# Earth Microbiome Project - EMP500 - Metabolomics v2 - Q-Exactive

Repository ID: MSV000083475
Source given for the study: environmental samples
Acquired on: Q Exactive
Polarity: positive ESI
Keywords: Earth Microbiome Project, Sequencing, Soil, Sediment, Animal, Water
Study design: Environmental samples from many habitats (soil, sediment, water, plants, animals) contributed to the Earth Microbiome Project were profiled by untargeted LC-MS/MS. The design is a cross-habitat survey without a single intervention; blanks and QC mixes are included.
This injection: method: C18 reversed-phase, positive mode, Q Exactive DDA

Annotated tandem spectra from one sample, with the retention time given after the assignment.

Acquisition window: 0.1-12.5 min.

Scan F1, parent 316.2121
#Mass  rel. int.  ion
55.0184  7  C3H3O+
72.0811  4
86.0966  100
113.0597  10  C6H9O2+
146.1176  36
316.2127  32  precursor
Interpretation: Ion formula probably C16H30NO5+. Another ion of the same compound would help confirm this. Retention time: 3.8 min.

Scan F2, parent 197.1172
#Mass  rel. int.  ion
79.0544  22  C6H7+
81.0700  64  C6H9+
85.0285  22  C4H5O2+
95.0855  23  C7H11+
105.0699  52  C8H9+ (C3H8O3 lost)
107.0491  25  C7H7O+ (C4H10O2 lost)
109.0648  100  C7H9O+ (C4H8O2 lost)
123.0804  82  C8H11O+ (C3H6O2 lost)
133.0648  23  C9H9O+ (C2H8O2 lost)
141.0698  45
151.0754  90  C9H11O2+ (C2H6O lost)
155.0856  97
169.1012  68
179.0855  27
Interpretation: Ion formula C11H17O3+; adduct and structure open. Retention time: 4.3 min.

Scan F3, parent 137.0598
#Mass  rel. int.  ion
55.0183  6  C3H3O+ (C5H6O lost)
67.0546  13  C5H7+ (C3H2O2 lost)
69.0338  3
79.0544  60  C6H7+ (C2H2O2 lost)
81.0336  100  C5H5O+ (C3H4O lost)
81.0700  54  C6H9+ (C2O2 lost)
91.0542  25  C7H7+ (CH2O2 lost)
93.0697  3
95.0491  16  C6H7O+ (C2H2O lost)
95.0855  3
109.0648  38  C7H9O+ (CO lost)
119.0491  10  C8H7O+ (H2O lost)
137.0594  100  precursor
Interpretation: Ion formula C8H9O2+; adduct and structure open. Retention time: 3.1 min.

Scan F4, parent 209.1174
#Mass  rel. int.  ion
79.0544  22  C6H7+
81.0337  58  C5H5O+
93.0699  25  C7H9+
95.0491  19  C6H7O+
107.0491  15  C7H7O+
107.0854  21  C8H11+
109.0649  20  C7H9O+
117.0698  32  C9H9+ (C3H8O3 lost)
121.0648  84  C8H9O+ (C4H8O2 lost)
135.0804  100  C9H11O+ (C3H6O2 lost)
149.0597  14  C9H9O2+ (C3H8O lost)
163.0753  63  C10H11O2+ (C2H6O lost)
191.1067  15  C12H15O2+ (H2O lost)
209.1169  45  precursor
Interpretation: Ion formula C12H17O3+; adduct and structure open. Retention time: 3.0 min.

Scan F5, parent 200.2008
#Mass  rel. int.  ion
69.0702  1  C5H9+
70.0654  1  C4H8N+
71.0494  2  C4H7O+
71.0858  7  C5H11+
84.0809  4  C5H10N+
88.1121  10  C5H14N+
95.0855  9  C7H11+
112.1121  2  C7H14N+ (C5H12O lost)
113.0962  2  C7H13O+ (C5H13N lost)
126.1277  10  C8H16N+ (C4H10O lost)
130.1227  24  C7H16NO+ (C5H10 lost)
144.1383  7  C8H18NO+ (C4H8 lost)
182.1904  7  C12H24N+ (H2O lost)
200.2008  100  precursor
Interpretation: C12H26NO+; most likely C12H25NO as [M+H]+. No structure assigned. Retention time: 4.3 min.

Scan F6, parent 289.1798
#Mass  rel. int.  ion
81.0700  19  C6H9+
105.0700  24  C8H9+
109.0648  30  C7H9O+
119.0856  24  C9H11+
131.0855  22
145.1012  34  C11H13+
147.0804  23  C10H11O+
155.0856  19  C12H11+
159.0805  20  C11H11O+
169.1012  24  C13H13+
173.0960  24  C12H13O+
233.1171  37  C14H17O3+ (C4H8 lost)
271.1693  34  C18H23O2+ (H2O lost)
289.1798  100  precursor
Interpretation: Ion formula C18H25O3+; adduct and structure open. Retention time: 4.0 min.
Candidates for C18H26O4 [M+H-H2O]+, with the chance of each: CCC=CCC1=C(C=CC(O)CCCCC(=O)O)CCC1=O 18%; CCC(O)C=CC1C(=O)C=CC1CC=CCCCCC(=O)O 12%; CCC(O)C=CC1C=CC(=O)C1CC=CCCCCC(=O)O 7%; CCC1C(=O)C=CC1C=CC(O)CC=CCCCCC(=O)O 6%; CCC=CCC1C=CC(=O)C1C=CC(O)CCCCC(=O)O 4%; none of these 53%

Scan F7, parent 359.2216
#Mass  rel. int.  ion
79.0545  61  C6H7+
81.0701  70  C6H9+
91.0542  45  C7H7+
93.0699  53  C7H9+
105.0699  52  C8H9+
107.0492  53  C7H7O+
107.0856  40  C8H11+
109.0648  56  C7H9O+
121.0648  79  C8H9O+
131.0856  52
149.0598  54  C9H9O2+
313.1798  51  C20H25O3+ (C2H6O lost)
341.2115  58  C22H29O3+ (H2O lost)
359.2220  100  precursor
Interpretation: Ion formula C22H31O4+; adduct and structure open. Retention time: 4.3 min.
Candidates for C22H30O4 [M+H]+, with the chance of each: Canrenoic acid, CC12CCC(=O)C=C1C=CC1C2CCC2(C)C1CCC2(O)CCC(=O)O 48%; none of these 52%

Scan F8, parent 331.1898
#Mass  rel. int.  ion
67.0545  28  C5H7+
79.0545  29  C6H7+
81.0701  36  C6H9+
93.0700  38  C7H9+
105.0698  32  C8H9+
107.0491  27  C7H7O+
109.0649  33  C7H9O+
121.0648  55  C8H9O+
131.0856  28
135.0804  29  C9H11O+
144.0809  57
161.0962  29  C11H13O+
313.1797  59  C20H25O3+ (H2O lost)
331.1909  100  precursor
Interpretation: Ion formula C20H27O4+; adduct and structure open. Retention time: 4.2 min.

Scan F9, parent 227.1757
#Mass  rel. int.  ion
69.0702  4
86.0965  100  C5H12N+
98.0964  4
114.0914  12  C6H12NO+
154.1590  25  C10H20N+ (C2H3NO2 lost)
182.1539  20  C11H20NO+ (CH3NO lost)
199.1804  17  C11H23N2O+ (CO lost)
221.9828  7
227.1754  41  precursor
Interpretation: Ion formula C12H23N2O2+; adduct and structure open. Likely class: Carboxylic acids and derivatives. Retention time: 3.5 min.

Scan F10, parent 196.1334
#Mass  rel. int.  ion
67.0546  7  C5H7+
79.0545  10  C6H7+
81.0698  7  C6H9+
91.0542  7  C7H7+
93.0701  9  C7H9+
107.0490  6  C7H7O+ (C4H11NO lost)
107.0858  6  C8H11+ (C3H7NO2 lost)
112.0756  9  C6H10NO+ (C5H8O lost)
167.1067  17  C10H15O2+ (CH3N lost)
173.0652  6
178.1226  6  C11H16NO+ (H2O lost)
179.1066  39  C11H15O2+ (NH3 lost)
190.9886  16
196.1332  100  precursor
Interpretation: Ion formula C11H18NO2+; adduct and structure open. Retention time: 3.5 min.

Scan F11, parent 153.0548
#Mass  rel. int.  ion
55.0183  17  C3H3O+ (C5H6O2 lost)
79.0544  64  C6H7+ (C2H2O3 lost)
83.0128  19  C4H3O2+ (C4H6O lost)
97.0648  29  C6H9O+ (C2O2 lost)
102.0219  42
107.0008  23
107.0491  62  C7H7O+ (CH2O2 lost)
109.0284  48  C6H5O2+ (C2H4O lost)
111.0440  28  C6H7O2+ (C2H2O lost)
120.0324  13
125.0597  35  C7H9O2+ (CO lost)
130.0166  75
135.0440  100  C8H7O2+ (H2O lost)
153.0545  21  precursor
Interpretation: Ion formula C8H9O3+; adduct and structure open. Retention time: 3.3 min.
Candidates for C8H8O3 [M+H]+, with the chance of each: Tetrahydrophthalic anhydride, O=C1OC(=O)C2CC=CCC12 5%; Ortho-Vanillin, COc1cccc(C=O)c1O 5%; none of these 90%

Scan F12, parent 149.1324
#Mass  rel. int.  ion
55.0548  4  C4H7+ (C7H10 lost)
67.0546  7  C5H7+ (C6H10 lost)
69.0702  9  C5H9+ (C6H8 lost)
79.0544  18  C6H7+ (C5H10 lost)
81.0700  30  C6H9+ (C5H8 lost)
91.0542  6  C7H7+ (C4H10 lost)
93.0699  64  C7H9+ (C4H8 lost)
95.0855  5  C7H11+ (C4H6 lost)
105.0699  3  C8H9+ (C3H8 lost)
107.0491  5
107.0855  52  C8H11+ (C3H6 lost)
121.0648  3
121.1012  28  C9H13+ (C2H4 lost)
149.1325  100  precursor
Interpretation: Ion formula C11H17+; adduct and structure open. Retention time: 4.3 min.

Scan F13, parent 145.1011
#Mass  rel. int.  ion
67.0546  1
71.0494  3
91.0542  6  C7H7+ (C4H6 lost)
99.0440  1
103.0543  1  C8H7+ (C3H6 lost)
105.0698  13  C8H9+ (C3H4 lost)
115.0542  5  C9H7+ (C2H6 lost)
116.0622  1
117.0698  26  C9H9+ (C2H4 lost)
118.0652  2
129.0699  2  C10H9+ (CH4 lost)
130.0780  10  C10H10+•
143.0855  4
145.1012  100  precursor
Interpretation: Ion formula C11H13+; adduct and structure open. Retention time: 3.8 min.

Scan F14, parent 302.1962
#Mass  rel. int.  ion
70.0655  3
72.0811  7  C4H10N+
86.0965  5  C5H12N+
95.0856  11  C7H11+
164.1432  4  C11H18N+
192.1383  11  C12H18NO+
210.1488  12  C12H20NO2+ (C3H8O3 lost)
228.1596  5  C12H22NO3+ (C3H6O2 lost)
238.1802  6  C14H24NO2+ (CH2O2 + H2O lost)
256.1907  100  C14H26NO3+ (CH2O2 lost)
302.1962  21  precursor
Interpretation: C15H28NO5+; most likely C15H27NO5 as [M+H]+. No structure assigned. Likely class: Carboxylic acids and derivatives. Retention time: 3.0 min.

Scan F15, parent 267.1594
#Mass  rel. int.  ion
93.0700  9  C7H9+
95.0493  10  C6H7O+
105.0699  8  C8H9+
117.0699  10  C9H9+
119.0856  13  C9H11+
133.1011  9
135.0804  9  C9H11O+
143.0858  28  C11H11+
157.1012  20  C12H13+
161.0961  100  C11H13O+
175.1119  8  C12H15O+ (C3H8O3 lost)
185.0959  27  C13H13O+ (C2H10O3 lost)
203.1064  23  C13H15O2+ (C2H8O2 lost)
249.1487  16  C15H21O3+ (H2O lost)
Interpretation: Ion formula C15H23O4+; adduct and structure open. Retention time: 3.2 min.

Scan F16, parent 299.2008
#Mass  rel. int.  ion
81.0700  14  C6H9+
129.0697  21  C10H9+
143.0855  25  C11H11+
155.0855  17  C12H11+
157.1014  22  C12H13+
169.1012  25  C13H13+
171.1170  19  C13H15+
183.1170  20  C14H15+
211.1124  15  C15H15O+ (C5H12O lost)
211.1474  16  C16H19+ (C4H8O2 lost)
225.1277  15  C16H17O+ (C4H10O lost)
253.1591  15  C18H21O+ (C2H6O lost)
281.1899  22  C20H25O+ (H2O lost)
299.2005  100  precursor
Interpretation: Ion formula C20H27O2+; adduct and structure open. Retention time: 4.1 min.

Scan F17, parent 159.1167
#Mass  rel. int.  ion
67.0546  4  C5H7+ (C7H8 lost)
85.0649  2
91.0542  5  C7H7+ (C5H8 lost)
105.0699  6  C8H9+ (C4H6 lost)
117.0699  17  C9H9+ (C3H6 lost)
119.0855  3  C9H11+ (C3H4 lost)
129.0697  4  C10H9+ (C2H6 lost)
130.0775  2
131.0856  26
132.0807  6
144.0570  2
144.0936  10  C11H12+•
157.1011  2
159.1169  100  precursor
Interpretation: Ion formula C12H15+; adduct and structure open. Retention time: 3.8 min.

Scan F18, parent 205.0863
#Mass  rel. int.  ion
91.0544  22  C7H7+
117.0699  55  C9H9+ (C3H4O3 lost)
131.0855  82
135.0805  34  C9H11O+ (C3H2O2 lost)
145.0647  38  C10H9O+ (C2H4O2 lost)
145.1011  27
146.0599  31
159.0806  68  C11H11O+ (CH2O2 lost)
163.0754  80  C10H11O2+ (C2H2O lost)
177.0910  52  C11H13O2+ (CO lost)
187.0753  28  C12H11O2+ (H2O lost)
187.1243  43
188.0704  33
205.0860  100  precursor
Interpretation: Ion formula C12H13O3+; adduct and structure open. Retention time: 3.2 min.

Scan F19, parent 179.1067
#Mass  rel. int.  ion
91.0542  7  C7H7+ (C4H8O2 lost)
93.0699  11  C7H9+ (C4H6O2 lost)
95.0490  5  C6H7O+ (C5H8O lost)
105.0699  22  C8H9+ (C3H6O2 lost)
107.0856  22  C8H11+ (C3H4O2 lost)
119.0855  5  C9H11+ (C2H4O2 lost)
121.0646  5  C8H9O+ (C3H6O lost)
133.0649  9  C9H9O+ (C2H6O lost)
133.1012  40
137.0598  5  C8H9O2+ (C3H6 lost)
137.0961  5  C9H13O+ (C2H2O lost)
151.0752  6  C9H11O2+ (C2H4 lost)
161.0961  21  C11H13O+ (H2O lost)
179.1066  100  precursor
Interpretation: Ion formula C11H15O2+; adduct and structure open. Retention time: 3.0 min.

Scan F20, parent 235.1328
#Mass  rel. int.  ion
79.0544  5  C6H7+
91.0542  6  C7H7+
105.0699  9  C8H9+
107.0492  4
117.0700  4  C9H9+
119.0855  12  C9H11+
129.0698  13  C10H9+
143.0855  22  C11H11+ (C3H8O3 lost)
145.0647  7  C10H9O+ (C4H10O2 lost)
147.0804  100  C10H11O+ (C4H8O2 lost)
161.0961  28  C11H13O+ (C3H6O2 lost)
171.0805  4  C12H11O+ (C2H8O2 lost)
189.0909  20  C12H13O2+ (C2H6O lost)
235.1327  14  precursor
Interpretation: Ion formula C14H19O3+; adduct and structure open. Retention time: 4.0 min.

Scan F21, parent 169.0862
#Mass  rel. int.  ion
67.0546  8  C5H7+
81.0337  100  C5H5O+ (C4H8O2 lost)
81.0699  8  C6H9+ (C3H4O3 lost)
95.0492  24  C6H7O+ (C3H6O2 lost)
95.0855  6  C7H11+ (C2H2O3 lost)
109.0648  11  C7H9O+ (C2H4O2 lost)
118.0347  8
123.0803  7  C8H11O+ (CH2O2 lost)
128.0191  9
141.0548  5  C7H9O3+ (C2H4 lost)
141.0698  18
146.0297  18
152.0706  19
154.0774  6
Interpretation: C9H13O3+; most likely C9H12O3 as [M+H]+. No structure assigned. Retention time: 3.3 min.
Candidates for C9H12O3 [M+H]+, with the chance of each: CCOC(=O)CCc1ccco1 31%; ethyl 2-(2H-pyran-2-yl)acetate, CCOC(=O)CC1C=CC=CO1 4%; none of these 65%

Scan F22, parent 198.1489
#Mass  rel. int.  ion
55.0547  5  C4H7+
72.0447  7  C3H6NO+
79.0544  5  C6H7+
84.9598  18
93.0699  10  C7H9+
107.0854  10  C8H11+ (C3H9NO2 lost)
111.0443  9  C6H7O2+ (C5H13N lost)
124.0760  7  C7H10NO+ (C4H10O lost)
152.1432  8  C10H18N+ (CH2O2 lost)
154.1224  8  C9H16NO+ (C2H4O lost)
170.1537  6  C10H20NO+ (CO lost)
180.1382  43  C11H18NO+ (H2O lost)
192.9850  15
198.1488  100  precursor
Interpretation: Ion formula C11H20NO2+; adduct and structure open. Retention time: 3.4 min.
